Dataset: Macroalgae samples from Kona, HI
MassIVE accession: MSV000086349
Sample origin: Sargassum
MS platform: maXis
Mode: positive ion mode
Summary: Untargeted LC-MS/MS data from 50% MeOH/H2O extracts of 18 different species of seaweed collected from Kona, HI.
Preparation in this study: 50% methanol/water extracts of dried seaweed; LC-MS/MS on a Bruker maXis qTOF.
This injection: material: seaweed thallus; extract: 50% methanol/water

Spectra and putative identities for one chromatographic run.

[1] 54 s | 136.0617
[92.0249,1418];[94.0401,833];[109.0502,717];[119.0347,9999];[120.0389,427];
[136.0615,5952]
The ion is C5H6N5+.
Fragment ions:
- m/z 92.0249 C4H2N3+
- m/z 94.0401 C4H4N3+
- m/z 109.0502 C4H5N4+
- m/z 119.0347 C5H3N4+
- m/z 136.0615 precursor

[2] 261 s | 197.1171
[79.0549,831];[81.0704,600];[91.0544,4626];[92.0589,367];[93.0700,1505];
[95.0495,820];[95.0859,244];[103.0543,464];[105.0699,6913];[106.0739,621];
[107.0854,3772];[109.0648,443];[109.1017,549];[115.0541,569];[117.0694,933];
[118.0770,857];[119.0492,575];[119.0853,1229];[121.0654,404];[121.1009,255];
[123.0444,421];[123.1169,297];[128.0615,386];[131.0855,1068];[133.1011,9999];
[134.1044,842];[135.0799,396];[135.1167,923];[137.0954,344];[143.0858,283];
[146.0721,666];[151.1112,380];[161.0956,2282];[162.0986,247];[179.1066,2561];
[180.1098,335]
Level 2: Loliolide | C11H16O3 | [M+H]+ | C1=C2C(C)(C)CC(O)CC2(C)OC1=O A positional isomer or stereoisomer could give the same spectrum. Compound class: Organoheterocyclic compounds > Benzofurans.
Fragment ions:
- m/z 79.0549 C6H7+
- m/z 81.0704 C6H9+
- m/z 91.0544 C7H7+
- m/z 93.0700 C7H9+
- m/z 95.0495 C6H7O+
- m/z 95.0859 C7H11+
- m/z 103.0543 C8H7+
- m/z 105.0699 C8H9+
- m/z 107.0854 C8H11+
- m/z 109.0648 C7H9O+
- m/z 109.1017 C8H13+
- m/z 115.0541 C9H7+
- m/z 117.0694 C9H9+
- m/z 119.0853 C9H11+
- m/z 121.0654 C8H9O+
- m/z 123.0444 C7H7O2+
- m/z 123.1169 C9H15+
- m/z 131.0855 C10H11+
- m/z 133.1011 C10H13+
- m/z 135.0799 C9H11O+
- m/z 135.1167 C10H15+
- m/z 137.0954 C9H13O+
- m/z 143.0858 C11H11+
- m/z 151.1112 C10H15O+
- m/z 161.0956 C11H13O+
- m/z 179.1066 C11H15O2+

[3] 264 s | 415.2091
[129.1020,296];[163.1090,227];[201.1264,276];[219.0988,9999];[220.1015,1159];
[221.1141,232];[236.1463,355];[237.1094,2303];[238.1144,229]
The ion is C22H32NaO6+. Class: Pyrans.
Fragment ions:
- m/z 219.0988 C11H16NaO3+
- m/z 237.1094 C11H18NaO4+

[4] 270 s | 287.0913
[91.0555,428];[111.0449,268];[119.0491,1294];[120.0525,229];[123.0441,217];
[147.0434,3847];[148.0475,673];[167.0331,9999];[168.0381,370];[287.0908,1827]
[M+H]+, C16H14O5, COc1cc(O)c2c(c1)OC(c1ccc(O)cc1)CC2=O, Sakuranetin [level 2]. Belongs to Phenylpropanoids and polyketides / Flavonoids.
Fragment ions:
- m/z 111.0449 C6H7O2+
- m/z 119.0491 C8H7O+
- m/z 123.0441 C7H7O2+
- m/z 147.0434 C9H7O2+
- m/z 167.0331 C8H7O4+
- m/z 287.0908 precursor

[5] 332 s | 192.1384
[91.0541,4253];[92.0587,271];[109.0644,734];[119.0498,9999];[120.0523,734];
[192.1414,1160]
The ion is C12H18NO+. Class: Benzene and substituted derivatives.
Fragment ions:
- m/z 91.0541 C7H7+
- m/z 109.0644 C7H9O+
- m/z 119.0498 C8H7O+

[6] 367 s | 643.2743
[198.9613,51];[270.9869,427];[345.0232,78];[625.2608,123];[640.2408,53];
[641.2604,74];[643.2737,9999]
Ion C35H42ClF2N2O5+; neutral C35H41ClF2N2O5, RDBE 15; structure open.
Fragment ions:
- m/z 198.9613 C5H2ClF2O4+
- m/z 625.2608 C35H40ClF2N2O4+
- m/z 643.2737 precursor

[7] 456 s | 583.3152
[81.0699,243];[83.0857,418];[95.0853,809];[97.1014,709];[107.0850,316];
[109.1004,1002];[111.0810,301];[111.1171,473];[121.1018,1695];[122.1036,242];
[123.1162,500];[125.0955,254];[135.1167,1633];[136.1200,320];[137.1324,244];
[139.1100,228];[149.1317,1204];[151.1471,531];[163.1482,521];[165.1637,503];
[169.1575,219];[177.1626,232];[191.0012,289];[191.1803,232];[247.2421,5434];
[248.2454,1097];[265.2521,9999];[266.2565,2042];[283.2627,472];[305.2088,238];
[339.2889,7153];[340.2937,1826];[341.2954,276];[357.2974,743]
Likely formula C27H50O11S ([M+H]+, ion C27H51O11S+). Class: Glycerolipids.
Fragment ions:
- m/z 83.0857 C6H11+
- m/z 95.0853 C7H11+
- m/z 97.1014 C7H13+
- m/z 109.1004 C8H13+
- m/z 111.1171 C8H15+
- m/z 121.1018 C9H13+
- m/z 123.1162 C9H15+
- m/z 135.1167 C10H15+
- m/z 149.1317 C11H17+
- m/z 151.1471 C11H19+
- m/z 163.1482 C12H19+
- m/z 165.1637 C12H21+
- m/z 247.2421 C18H31+
- m/z 265.2521 C18H33O+
- m/z 283.2627 C18H35O2+
- m/z 339.2889 C21H39O3+

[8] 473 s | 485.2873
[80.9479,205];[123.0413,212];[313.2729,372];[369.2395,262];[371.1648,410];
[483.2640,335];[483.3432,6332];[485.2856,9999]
Unknown.

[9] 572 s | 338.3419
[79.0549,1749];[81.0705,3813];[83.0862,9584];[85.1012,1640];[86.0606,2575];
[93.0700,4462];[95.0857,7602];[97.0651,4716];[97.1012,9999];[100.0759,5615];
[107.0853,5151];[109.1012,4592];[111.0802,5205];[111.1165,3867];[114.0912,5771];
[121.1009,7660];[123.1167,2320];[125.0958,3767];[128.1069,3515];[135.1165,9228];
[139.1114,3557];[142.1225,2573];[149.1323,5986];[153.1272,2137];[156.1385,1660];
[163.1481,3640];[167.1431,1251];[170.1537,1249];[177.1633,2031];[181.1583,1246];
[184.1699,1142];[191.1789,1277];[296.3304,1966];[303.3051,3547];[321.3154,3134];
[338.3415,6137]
The ion is C22H44NO+. Class: Fatty Acyls.
Fragment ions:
- m/z 79.0549 C6H7+
- m/z 81.0705 C6H9+
- m/z 83.0862 C6H11+
- m/z 85.1012 C6H13+
- m/z 86.0606 C4H8NO+
- m/z 93.0700 C7H9+
- m/z 95.0857 C7H11+
- m/z 97.0651 C6H9O+
- m/z 97.1012 C7H13+
- m/z 100.0759 C5H10NO+
- m/z 107.0853 C8H11+
- m/z 109.1012 C8H13+
- m/z 111.0802 C7H11O+
- m/z 111.1165 C8H15+
- m/z 114.0912 C6H12NO+
- m/z 121.1009 C9H13+
- m/z 123.1167 C9H15+
- m/z 125.0958 C8H13O+
- m/z 128.1069 C7H14NO+
- m/z 135.1165 C10H15+
- m/z 139.1114 C9H15O+
- m/z 142.1225 C8H16NO+
- m/z 149.1323 C11H17+
- m/z 153.1272 C10H17O+
- m/z 156.1385 C9H18NO+
- m/z 163.1481 C12H19+
- m/z 167.1431 C11H19O+
- m/z 170.1537 C10H20NO+
- m/z 177.1633 C13H21+
- m/z 181.1583 C12H21O+
- m/z 184.1699 C11H22NO+
- m/z 296.3304 C20H42N+
- m/z 303.3051 C22H39+
- m/z 321.3154 C22H41O+
- m/z 338.3415 precursor
